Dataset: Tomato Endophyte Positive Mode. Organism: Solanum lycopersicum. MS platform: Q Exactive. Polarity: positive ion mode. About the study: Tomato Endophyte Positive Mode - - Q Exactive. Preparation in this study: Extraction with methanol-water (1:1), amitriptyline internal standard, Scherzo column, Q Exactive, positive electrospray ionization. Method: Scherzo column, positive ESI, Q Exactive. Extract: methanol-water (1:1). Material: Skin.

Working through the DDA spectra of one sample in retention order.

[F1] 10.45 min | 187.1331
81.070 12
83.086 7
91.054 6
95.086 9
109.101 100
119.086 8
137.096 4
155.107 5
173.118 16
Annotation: Ion C10H19O3+, likely [M+H]+ of C10H18O3; structure open.
Structure candidates for C10H18O3 [M+H]+, most likely first: Methyl 9-oxononanoate, COC(=O)CCCCCCCC=O 29%; something else 71%
Annotated peaks: 81.070 = C6H9+ (loss of C4H10O3); 83.086 = C6H11+ (loss of C4H8O3); 91.054 = C7H7+ (loss of C3H12O3); 95.086 = C7H11+ (loss of C3H8O3); 109.101 = C8H13+ (loss of C2H6O3); 119.086 = C9H11+ (loss of CH8O3); 137.096 = C9H13O+ (loss of CH6O2); 155.107 = C9H15O2+ (loss of CH4O); 173.118 = C9H17O3+ (loss of CH2)

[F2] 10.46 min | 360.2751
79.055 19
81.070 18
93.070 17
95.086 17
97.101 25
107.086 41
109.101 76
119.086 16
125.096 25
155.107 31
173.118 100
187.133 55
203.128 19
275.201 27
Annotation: Ion C19H38NO5+, likely [M+NH4]+ of C19H34O5; structure open. Class: Fatty Acyls.
Annotated peaks: 79.055 = C6H7+; 81.070 = C6H9+; 93.070 = C7H9+; 95.086 = C7H11+; 97.101 = C7H13+; 107.086 = C8H11+; 109.101 = C8H13+; 119.086 = C9H11+; 125.096 = C8H13O+; 155.107 = C9H15O2+; 173.118 = C9H17O3+ (loss of C10H21NO2); 187.133 = C10H19O3+ (loss of C9H19NO2); 203.128 = C10H19O4+ (loss of C9H19NO); 275.201 = C18H27O2+ (loss of CH11NO3)

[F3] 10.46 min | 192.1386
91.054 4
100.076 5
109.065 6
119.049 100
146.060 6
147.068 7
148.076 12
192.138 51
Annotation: Level 2: DEET | C12H17NO | [M+H]+ | CCN(CC)C(=O)c1cccc(C)c1 Stereochemistry is not determined. Compound class: Benzenoids > Benzene and substituted derivatives.
Annotated peaks: 91.054 = C7H7+ from *c1cccc(C)c1; 100.076 = C5H10NO+ from *C(=O)N(CC)CC; 109.065 = C7H9O+ (loss of C5H9N); 119.049 = C8H7O+ from *C(=O)c1cccc(C)c1; 192.138 = precursor

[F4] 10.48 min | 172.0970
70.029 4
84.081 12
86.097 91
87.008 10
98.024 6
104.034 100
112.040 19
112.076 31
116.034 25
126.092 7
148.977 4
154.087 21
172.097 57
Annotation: Ion formula C8H14NO3+; adduct and structure open. May be an in-source fragment.
Annotated peaks: 70.029 = C3H4NO+ (loss of C5H10O2); 84.081 = C5H10N+ (loss of C3H4O3); 86.097 = C5H12N+ (loss of C3H2O3); 87.008 = C3H3O3+ (loss of C5H11N); 98.024 = C4H4NO2+ (loss of C4H10O); 104.034 = C3H6NO3+ (loss of C5H8); 112.040 = C5H6NO2+ (loss of C3H8O); 112.076 = C6H10NO+ (loss of C2H4O2); 116.034 = C4H6NO3+ (loss of C4H8); 126.092 = C7H12NO+ (loss of CH2O2); 154.087 = C8H12NO2+ (loss of H2O); 172.097 = precursor

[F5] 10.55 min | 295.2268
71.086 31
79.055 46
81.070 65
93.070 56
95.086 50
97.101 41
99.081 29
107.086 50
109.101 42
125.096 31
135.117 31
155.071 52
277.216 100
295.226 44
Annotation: Ion formula C18H31O3+; adduct and structure open.
Annotated peaks: 71.086 = C5H11+; 79.055 = C6H7+; 81.070 = C6H9+; 93.070 = C7H9+; 95.086 = C7H11+; 97.101 = C7H13+ (loss of C11H18O3); 99.081 = C6H11O+ (loss of C12H20O2); 107.086 = C8H11+ (loss of C10H20O3); 109.101 = C8H13+ (loss of C10H18O3); 125.096 = C8H13O+ (loss of C10H18O2); 135.117 = C10H15+ (loss of C8H16O3); 155.071 = C8H11O3+ (loss of C10H20); 277.216 = C18H29O2+ (loss of H2O); 295.226 = precursor

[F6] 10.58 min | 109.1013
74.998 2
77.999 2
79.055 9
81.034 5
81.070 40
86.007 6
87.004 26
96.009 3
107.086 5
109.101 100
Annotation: Ion formula C8H13+; adduct and structure open. May be an in-source fragment.
Annotated peaks: 79.055 = C6H7+ (loss of C2H6); 81.070 = C6H9+ (loss of C2H4); 109.101 = precursor

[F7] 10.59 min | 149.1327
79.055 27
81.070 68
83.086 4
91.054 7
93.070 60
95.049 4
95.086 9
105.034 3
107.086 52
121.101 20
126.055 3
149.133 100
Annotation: Ion formula C11H17+; adduct and structure open.
Annotated peaks: 79.055 = C6H7+ (loss of C5H10); 81.070 = C6H9+ (loss of C5H8); 83.086 = C6H11+ (loss of C5H6); 91.054 = C7H7+ (loss of C4H10); 93.070 = C7H9+ (loss of C4H8); 95.086 = C7H11+ (loss of C4H6); 107.086 = C8H11+ (loss of C3H6); 121.101 = C9H13+ (loss of C2H4); 149.133 = precursor

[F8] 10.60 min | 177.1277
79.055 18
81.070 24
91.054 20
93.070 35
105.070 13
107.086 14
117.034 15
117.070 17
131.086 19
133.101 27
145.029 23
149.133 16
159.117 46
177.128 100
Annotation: Ion formula C12H17O+; adduct and structure open.
Annotated peaks: 79.055 = C6H7+ (loss of C6H10O); 81.070 = C6H9+ (loss of C6H8O); 91.054 = C7H7+ (loss of C5H10O); 93.070 = C7H9+ (loss of C5H8O); 105.070 = C8H9+ (loss of C4H8O); 107.086 = C8H11+ (loss of C4H6O); 117.070 = C9H9+ (loss of C3H8O); 131.086 = C10H11+ (loss of C2H6O); 133.101 = C10H13+ (loss of C2H4O); 149.133 = C11H17+ (loss of CO); 159.117 = C12H15+ (loss of H2O); 177.128 = precursor

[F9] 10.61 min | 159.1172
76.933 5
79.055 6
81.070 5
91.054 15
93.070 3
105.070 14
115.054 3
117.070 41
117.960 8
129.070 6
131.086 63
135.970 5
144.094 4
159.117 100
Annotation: Ion formula C12H15+; adduct and structure open.
Annotated peaks: 79.055 = C6H7+ (loss of C6H8); 81.070 = C6H9+ (loss of C6H6); 91.054 = C7H7+ (loss of C5H8); 93.070 = C7H9+ (loss of C5H6); 105.070 = C8H9+ (loss of C4H6); 115.054 = C9H7+ (loss of C3H8); 117.070 = C9H9+ (loss of C3H6); 129.070 = C10H9+ (loss of C2H6); 131.086 = C10H11+ (loss of C2H4); 159.117 = precursor

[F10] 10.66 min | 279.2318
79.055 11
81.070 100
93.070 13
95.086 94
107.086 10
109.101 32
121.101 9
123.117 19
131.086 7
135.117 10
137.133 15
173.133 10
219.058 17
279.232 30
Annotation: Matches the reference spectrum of FA 18:3: C18H30O2, ion [M+H]+.
Annotated peaks: 79.055 = C6H7+; 81.070 = C6H9+ (loss of C12H22O2); 93.070 = C7H9+ (loss of C11H22O2); 95.086 = C7H11+ (loss of C11H20O2); 107.086 = C8H11+ (loss of C10H20O2); 109.101 = C8H13+ (loss of C10H18O2); 121.101 = C9H13+ (loss of C9H18O2); 123.117 = C9H15+ (loss of C9H16O2); 131.086 = C10H11+ (loss of C8H20O2); 135.117 = C10H15+ (loss of C8H16O2); 137.133 = C10H17+ (loss of C8H14O2); 279.232 = precursor

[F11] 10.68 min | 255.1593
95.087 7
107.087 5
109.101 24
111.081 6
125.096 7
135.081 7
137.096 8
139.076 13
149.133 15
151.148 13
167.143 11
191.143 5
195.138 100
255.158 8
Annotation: Ion formula C14H23O4+; adduct and structure open.
Annotated peaks: 109.101 = C8H13+ (loss of C6H10O4); 111.081 = C7H11O+ (loss of C7H12O3); 125.096 = C8H13O+ (loss of C6H10O3); 135.081 = C9H11O+ (loss of C5H12O3); 137.096 = C9H13O+ (loss of C5H10O3); 139.076 = C8H11O2+ (loss of C6H12O2); 149.133 = C11H17+ (loss of C3H6O4); 151.148 = C11H19+ (loss of C3H4O4); 167.143 = C11H19O+ (loss of C3H4O3); 191.143 = C13H19O+ (loss of CH2O2 + H2O); 195.138 = C12H19O2+ (loss of C2H4O2); 255.158 = precursor

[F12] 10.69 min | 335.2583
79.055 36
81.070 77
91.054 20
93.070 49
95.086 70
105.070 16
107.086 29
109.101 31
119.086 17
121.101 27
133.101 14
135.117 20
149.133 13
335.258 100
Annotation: Ion formula C21H35O3+; adduct and structure open.
Annotated peaks: 79.055 = C6H7+; 81.070 = C6H9+; 91.054 = C7H7+; 93.070 = C7H9+; 95.086 = C7H11+; 105.070 = C8H9+; 107.086 = C8H11+; 109.101 = C8H13+; 119.086 = C9H11+; 121.101 = C9H13+; 133.101 = C10H13+; 135.117 = C10H15+; 149.133 = C11H17+ (loss of C10H18O3); 335.258 = precursor

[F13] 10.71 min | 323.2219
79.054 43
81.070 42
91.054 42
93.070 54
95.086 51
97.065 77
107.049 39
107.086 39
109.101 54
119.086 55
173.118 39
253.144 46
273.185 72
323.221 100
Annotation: Ion C19H31O4+, likely [M+H]+ of C19H30O4; structure open.
Annotated peaks: 79.054 = C6H7+; 81.070 = C6H9+; 91.054 = C7H7+; 93.070 = C7H9+; 95.086 = C7H11+; 97.065 = C6H9O+; 107.049 = C7H7O+; 107.086 = C8H11+; 109.101 = C8H13+; 119.086 = C9H11+; 173.118 = C9H17O3+ (loss of C10H14O); 253.144 = C14H21O4+ (loss of C5H10); 273.185 = C18H25O2+ (loss of CH6O2); 323.221 = precursor

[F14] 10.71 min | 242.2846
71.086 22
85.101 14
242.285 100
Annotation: Ion formula C16H36N+; adduct and structure open. Class: Organonitrogen compounds.
Annotated peaks: 71.086 = C5H11+ (loss of C11H25N); 85.101 = C6H13+ (loss of C10H23N); 242.285 = precursor

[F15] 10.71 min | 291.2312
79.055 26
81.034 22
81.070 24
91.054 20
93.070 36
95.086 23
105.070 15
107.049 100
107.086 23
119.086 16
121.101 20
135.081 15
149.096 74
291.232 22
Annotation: Ion formula C19H31O2+; adduct and structure open.
Annotated peaks: 79.055 = C6H7+; 81.034 = C5H5O+; 81.070 = C6H9+; 91.054 = C7H7+; 93.070 = C7H9+ (loss of C12H22O2); 95.086 = C7H11+ (loss of C12H20O2); 105.070 = C8H9+ (loss of C11H22O2); 107.049 = C7H7O+ (loss of C12H24O); 107.086 = C8H11+ (loss of C11H20O2); 119.086 = C9H11+ (loss of C10H20O2); 121.101 = C9H13+ (loss of C10H18O2); 135.081 = C9H11O+ (loss of C10H20O); 149.096 = C10H13O+ (loss of C9H18O); 291.232 = precursor

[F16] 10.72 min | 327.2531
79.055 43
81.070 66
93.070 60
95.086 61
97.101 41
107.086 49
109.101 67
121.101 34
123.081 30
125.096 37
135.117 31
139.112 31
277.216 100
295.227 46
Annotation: Ion C19H35O4+, likely [M+H]+ of C19H34O4; structure open.
Annotated peaks: 79.055 = C6H7+; 81.070 = C6H9+; 93.070 = C7H9+; 95.086 = C7H11+; 97.101 = C7H13+; 107.086 = C8H11+; 109.101 = C8H13+; 121.101 = C9H13+; 123.081 = C8H11O+; 125.096 = C8H13O+; 135.117 = C10H15+ (loss of C9H20O4); 139.112 = C9H15O+ (loss of C10H20O3); 277.216 = C18H29O2+ (loss of CH6O2); 295.227 = C18H31O3+ (loss of CH4O)

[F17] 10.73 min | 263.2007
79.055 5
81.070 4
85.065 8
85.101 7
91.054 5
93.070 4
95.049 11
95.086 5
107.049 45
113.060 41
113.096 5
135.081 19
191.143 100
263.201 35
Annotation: Ion formula C17H27O2+; adduct and structure open.
Annotated peaks: 79.055 = C6H7+ (loss of C11H20O2); 81.070 = C6H9+ (loss of C11H18O2); 85.065 = C5H9O+ (loss of C12H18O); 85.101 = C6H13+ (loss of C11H14O2); 91.054 = C7H7+ (loss of C10H20O2); 93.070 = C7H9+ (loss of C10H18O2); 95.049 = C6H7O+ (loss of C11H20O); 95.086 = C7H11+ (loss of C10H16O2); 107.049 = C7H7O+ (loss of C10H20O); 113.060 = C6H9O2+ (loss of C11H18); 113.096 = C7H13O+ (loss of C10H14O); 135.081 = C9H11O+ (loss of C8H16O); 191.143 = C13H19O+ (loss of C4H8O); 263.201 = precursor

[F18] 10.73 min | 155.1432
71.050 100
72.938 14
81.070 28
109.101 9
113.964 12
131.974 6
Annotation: Ion C10H19O+, likely [M+H]+ of C10H18O; structure open.
Structure candidates for C10H18O [M+H]+, most likely first: dec-3-en-2-one, CCCCCCC=CC(C)=O 36%; dec-2-enal, CCCCCCCC=CC=O 8%; Linalool, C=CC(C)(O)CCC=C(C)C 8%; something else 48%
Annotated peaks: 71.050 = C4H7O+ (loss of C6H12); 81.070 = C6H9+ (loss of C4H10O); 109.101 = C8H13+ (loss of C2H6O)

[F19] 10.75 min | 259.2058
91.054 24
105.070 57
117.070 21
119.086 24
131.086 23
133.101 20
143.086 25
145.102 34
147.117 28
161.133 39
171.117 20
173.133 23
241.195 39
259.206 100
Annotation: Ion formula C18H27O+; adduct and structure open. Class: Fatty Acyls.
Annotated peaks: 91.054 = C7H7+ (loss of C11H20O); 105.070 = C8H9+ (loss of C10H18O); 117.070 = C9H9+ (loss of C9H18O); 119.086 = C9H11+ (loss of C9H16O); 131.086 = C10H11+ (loss of C8H16O); 133.101 = C10H13+ (loss of C8H14O); 143.086 = C11H11+ (loss of C7H16O); 145.102 = C11H13+ (loss of C7H14O); 147.117 = C11H15+ (loss of C7H12O); 161.133 = C12H17+ (loss of C6H10O); 171.117 = C13H15+ (loss of C5H12O); 173.133 = C13H17+ (loss of C5H10O); 241.195 = C18H25+ (loss of H2O); 259.206 = precursor

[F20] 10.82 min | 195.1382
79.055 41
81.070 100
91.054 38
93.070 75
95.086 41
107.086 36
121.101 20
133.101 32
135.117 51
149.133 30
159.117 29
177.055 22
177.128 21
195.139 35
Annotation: Ion formula C12H19O2+; adduct and structure open.
Annotated peaks: 79.055 = C6H7+ (loss of C6H12O2); 81.070 = C6H9+ (loss of C6H10O2); 91.054 = C7H7+ (loss of C5H12O2); 93.070 = C7H9+ (loss of C5H10O2); 95.086 = C7H11+ (loss of C5H8O2); 107.086 = C8H11+ (loss of C4H8O2); 121.101 = C9H13+ (loss of C3H6O2); 133.101 = C10H13+ (loss of C2H6O2); 135.117 = C10H15+ (loss of C2H4O2); 149.133 = C11H17+ (loss of CH2O2); 159.117 = C12H15+ (loss of 2 H2O); 177.128 = C12H17O+ (loss of H2O); 195.139 = precursor

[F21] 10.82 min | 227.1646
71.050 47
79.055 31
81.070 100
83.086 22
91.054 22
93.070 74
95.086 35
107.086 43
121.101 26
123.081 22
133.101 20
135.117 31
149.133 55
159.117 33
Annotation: Ion C13H23O3+, likely [M+H]+ of C13H22O3; structure open.
Annotated peaks: 71.050 = C4H7O+ (loss of C9H16O2); 79.055 = C6H7+ (loss of C7H16O3); 81.070 = C6H9+ (loss of C7H14O3); 83.086 = C6H11+ (loss of C7H12O3); 91.054 = C7H7+ (loss of C6H16O3); 93.070 = C7H9+ (loss of C6H14O3); 95.086 = C7H11+ (loss of C6H12O3); 107.086 = C8H11+ (loss of C5H12O3); 121.101 = C9H13+ (loss of C4H10O3); 123.081 = C8H11O+ (loss of C5H12O2); 133.101 = C10H13+ (loss of C3H10O3); 135.117 = C10H15+ (loss of C3H8O3); 149.133 = C11H17+ (loss of C2H6O3); 159.117 = C12H15+ (loss of CH8O3)

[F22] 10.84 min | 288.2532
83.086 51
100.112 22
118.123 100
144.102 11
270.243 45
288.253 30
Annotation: Ion C16H34NO3+, likely [M+H]+ of C16H33NO3; structure open.
Annotated peaks: 83.086 = C6H11+; 100.112 = C6H14N+ (loss of C10H20O3); 118.123 = C6H16NO+ (loss of C10H18O2); 144.102 = C7H14NO2+ (loss of C9H20O); 270.243 = C16H32NO2+ (loss of H2O); 288.253 = precursor

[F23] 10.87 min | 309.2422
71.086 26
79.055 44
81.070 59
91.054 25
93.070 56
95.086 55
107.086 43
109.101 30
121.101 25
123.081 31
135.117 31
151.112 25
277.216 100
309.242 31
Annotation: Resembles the [M+H]+ spectrum of FA 18:3;O (m/z 295.2268); the precursor differs by +CH2. Likely C19H32O3, observed as [M+H]+. Suggests one more CH2 (methylated form or homolog). The scaffold is a hypothesis.
Annotated peaks: 71.086 = C5H11+; 79.055 = C6H7+; 81.070 = C6H9+; 91.054 = C7H7+; 93.070 = C7H9+; 95.086 = C7H11+; 107.086 = C8H11+; 109.101 = C8H13+; 121.101 = C9H13+ (loss of C10H20O3); 123.081 = C8H11O+ (loss of C11H22O2); 135.117 = C10H15+ (loss of C9H18O3); 151.112 = C10H15O+ (loss of C9H18O2); 277.216 = C18H29O2+ (loss of CH4O); 309.242 = precursor

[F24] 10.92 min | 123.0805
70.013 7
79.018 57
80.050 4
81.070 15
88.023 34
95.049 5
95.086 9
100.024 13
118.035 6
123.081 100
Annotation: Ion C8H11O+, likely [M+H]+ of C8H10O; structure open.
Structure candidates for C8H10O [M+H]+, most likely first: 4-Ethylphenol, CCc1ccc(O)cc1 13%; 1-Phenylethanol, CC(O)c1ccccc1 5%; 2-Methylbenzyl alcohol, Cc1ccccc1CO 4%; 2,6-Xylenol, Cc1cccc(C)c1O 3%; something else 75%
Annotated peaks: 79.018 = C5H3O+ (loss of C3H8); 81.070 = C6H9+ (loss of C2H2O); 95.049 = C6H7O+ (loss of C2H4); 95.086 = C7H11+ (loss of CO); 123.081 = precursor

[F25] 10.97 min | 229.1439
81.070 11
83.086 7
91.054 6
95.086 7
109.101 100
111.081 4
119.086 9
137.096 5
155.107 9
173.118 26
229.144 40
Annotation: Ion C12H21O4+, likely [M+H]+ of C12H20O4; structure open.
Annotated peaks: 81.070 = C6H9+ (loss of C6H12O4); 83.086 = C6H11+ (loss of C6H10O4); 91.054 = C7H7+ (loss of C5H14O4); 95.086 = C7H11+ (loss of C5H10O4); 109.101 = C8H13+ (loss of C4H8O4); 111.081 = C7H11O+ (loss of C5H10O3); 119.086 = C9H11+ (loss of C3H10O4); 137.096 = C9H13O+ (loss of C3H8O3); 155.107 = C9H15O2+ (loss of C3H6O2); 173.118 = C9H17O3+ (loss of C3H4O); 229.144 = precursor

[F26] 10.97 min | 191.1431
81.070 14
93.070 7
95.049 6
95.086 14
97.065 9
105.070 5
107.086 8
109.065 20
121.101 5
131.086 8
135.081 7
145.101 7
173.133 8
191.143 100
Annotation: Ion formula C13H19O+; adduct and structure open.
Annotated peaks: 81.070 = C6H9+ (loss of C7H10O); 93.070 = C7H9+ (loss of C6H10O); 95.049 = C6H7O+ (loss of C7H12); 95.086 = C7H11+ (loss of C6H8O); 97.065 = C6H9O+ (loss of C7H10); 105.070 = C8H9+ (loss of C5H10O); 107.086 = C8H11+ (loss of C5H8O); 109.065 = C7H9O+ (loss of C6H10); 121.101 = C9H13+ (loss of C4H6O); 131.086 = C10H11+ (loss of C3H8O); 135.081 = C9H11O+ (loss of C4H8); 145.101 = C11H13+ (loss of C2H6O); 173.133 = C13H17+ (loss of H2O); 191.143 = precursor

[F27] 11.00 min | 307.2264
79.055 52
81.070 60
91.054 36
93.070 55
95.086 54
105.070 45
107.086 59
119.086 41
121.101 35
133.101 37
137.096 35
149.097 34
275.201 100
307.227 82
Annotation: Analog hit: FA 18:3;O2 | [M+H-H2O]+ | delta +14.0157 | +CH2. Ion formula C19H31O3+. Reads as one more CH2 (methylated form or homolog). The scaffold is a hypothesis.
Annotated peaks: 79.055 = C6H7+; 81.070 = C6H9+; 91.054 = C7H7+; 93.070 = C7H9+; 95.086 = C7H11+; 105.070 = C8H9+; 107.086 = C8H11+; 119.086 = C9H11+ (loss of C10H20O3); 121.101 = C9H13+ (loss of C10H18O3); 133.101 = C10H13+ (loss of C9H18O3); 137.096 = C9H13O+ (loss of C10H18O2); 149.097 = C10H13O+ (loss of C9H18O2); 275.201 = C18H27O2+ (loss of CH4O); 307.227 = precursor

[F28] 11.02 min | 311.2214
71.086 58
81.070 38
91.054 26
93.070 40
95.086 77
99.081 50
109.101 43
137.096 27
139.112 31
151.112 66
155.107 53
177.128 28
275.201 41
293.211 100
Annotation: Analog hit: FA 18:3;O | [M+H]+ | delta +15.9949 | +O. Likely C18H30O4, observed as [M+H]+. Suggests an extra oxygen (hydroxylated or oxidized form). The link is tentative.
Annotated peaks: 71.086 = C5H11+; 81.070 = C6H9+; 91.054 = C7H7+; 93.070 = C7H9+; 95.086 = C7H11+; 99.081 = C6H11O+; 109.101 = C8H13+; 137.096 = C9H13O+ (loss of C9H18O3); 139.112 = C9H15O+ (loss of C9H16O3); 151.112 = C10H15O+ (loss of C8H16O3); 177.128 = C12H17O+ (loss of C6H14O3); 293.211 = C18H29O3+ (loss of H2O)

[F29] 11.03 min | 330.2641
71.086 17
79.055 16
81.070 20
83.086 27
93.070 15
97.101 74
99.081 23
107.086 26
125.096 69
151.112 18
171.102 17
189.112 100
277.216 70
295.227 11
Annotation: Ion formula C18H36NO4+; adduct and structure open. Class: Fatty Acyls.
Annotated peaks: 71.086 = C5H11+; 79.055 = C6H7+; 81.070 = C6H9+; 83.086 = C6H11+; 93.070 = C7H9+; 97.101 = C7H13+; 99.081 = C6H11O+; 107.086 = C8H11+; 125.096 = C8H13O+; 151.112 = C10H15O+ (loss of C8H21NO3); 171.102 = C9H15O3+ (loss of C9H21NO); 189.112 = C9H17O4+ (loss of C9H19N); 277.216 = C18H29O2+ (loss of 2 H2O + NH3); 295.227 = C18H31O3+ (loss of H2O + NH3)

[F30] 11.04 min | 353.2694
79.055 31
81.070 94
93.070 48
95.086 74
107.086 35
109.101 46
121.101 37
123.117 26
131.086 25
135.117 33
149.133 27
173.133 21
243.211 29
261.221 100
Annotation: Ion formula C21H37O4+; adduct and structure open. Class: Fatty Acyls.
Annotated peaks: 79.055 = C6H7+; 81.070 = C6H9+; 93.070 = C7H9+; 95.086 = C7H11+; 107.086 = C8H11+; 109.101 = C8H13+; 121.101 = C9H13+; 123.117 = C9H15+; 131.086 = C10H11+; 135.117 = C10H15+; 149.133 = C11H17+; 173.133 = C13H17+ (loss of C8H20O4); 243.211 = C18H27+ (loss of C3H10O4); 261.221 = C18H29O+ (loss of C3H8O3)

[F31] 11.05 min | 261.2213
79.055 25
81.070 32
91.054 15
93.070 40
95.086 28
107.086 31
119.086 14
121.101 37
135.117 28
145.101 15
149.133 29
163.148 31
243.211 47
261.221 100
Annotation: Ion formula C18H29O+; adduct and structure open. Class: Fatty Acyls.
Annotated peaks: 79.055 = C6H7+ (loss of C12H22O); 81.070 = C6H9+ (loss of C12H20O); 91.054 = C7H7+ (loss of C11H22O); 93.070 = C7H9+ (loss of C11H20O); 95.086 = C7H11+ (loss of C11H18O); 107.086 = C8H11+ (loss of C10H18O); 119.086 = C9H11+ (loss of C9H18O); 121.101 = C9H13+ (loss of C9H16O); 135.117 = C10H15+ (loss of C8H14O); 145.101 = C11H13+ (loss of C7H16O); 149.133 = C11H17+ (loss of C7H12O); 163.148 = C12H19+ (loss of C6H10O); 243.211 = C18H27+ (loss of H2O); 261.221 = precursor

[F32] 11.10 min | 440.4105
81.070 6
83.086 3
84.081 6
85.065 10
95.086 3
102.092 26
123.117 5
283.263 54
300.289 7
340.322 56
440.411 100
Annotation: Ion C27H54NO3+, likely [M+H]+ of C27H53NO3; structure open. Class: Fatty Acyls.
Structure candidates for C27H53NO3 [M+H]+, most likely first: CCCCCCCCCCCCCCCC(=O)OCCN1C(C)(C)CC(O)CC1(C)C (in silico) 20%; something else 80%
Annotated peaks: 81.070 = C6H9+; 83.086 = C6H11+; 84.081 = C5H10N+; 85.065 = C5H9O+; 95.086 = C7H11+; 102.092 = C5H12NO+; 123.117 = C9H15+; 283.263 = C18H35O2+ (loss of C9H19NO); 300.289 = C18H38NO2+ (loss of C9H16O); 340.322 = C21H42NO2+ (loss of C6H12O); 440.411 = precursor

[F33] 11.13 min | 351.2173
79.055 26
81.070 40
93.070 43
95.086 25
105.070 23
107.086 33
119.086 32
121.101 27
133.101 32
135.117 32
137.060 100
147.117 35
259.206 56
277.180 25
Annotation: Ion formula C20H31O5+; adduct and structure open.
Annotated peaks: 79.055 = C6H7+; 81.070 = C6H9+; 93.070 = C7H9+; 95.086 = C7H11+; 105.070 = C8H9+; 107.086 = C8H11+; 119.086 = C9H11+; 121.101 = C9H13+; 133.101 = C10H13+; 135.117 = C10H15+; 137.060 = C8H9O2+; 147.117 = C11H15+; 259.206 = C18H27O+ (loss of C2H4O4); 277.180 = C17H25O3+ (loss of C3H6O2)
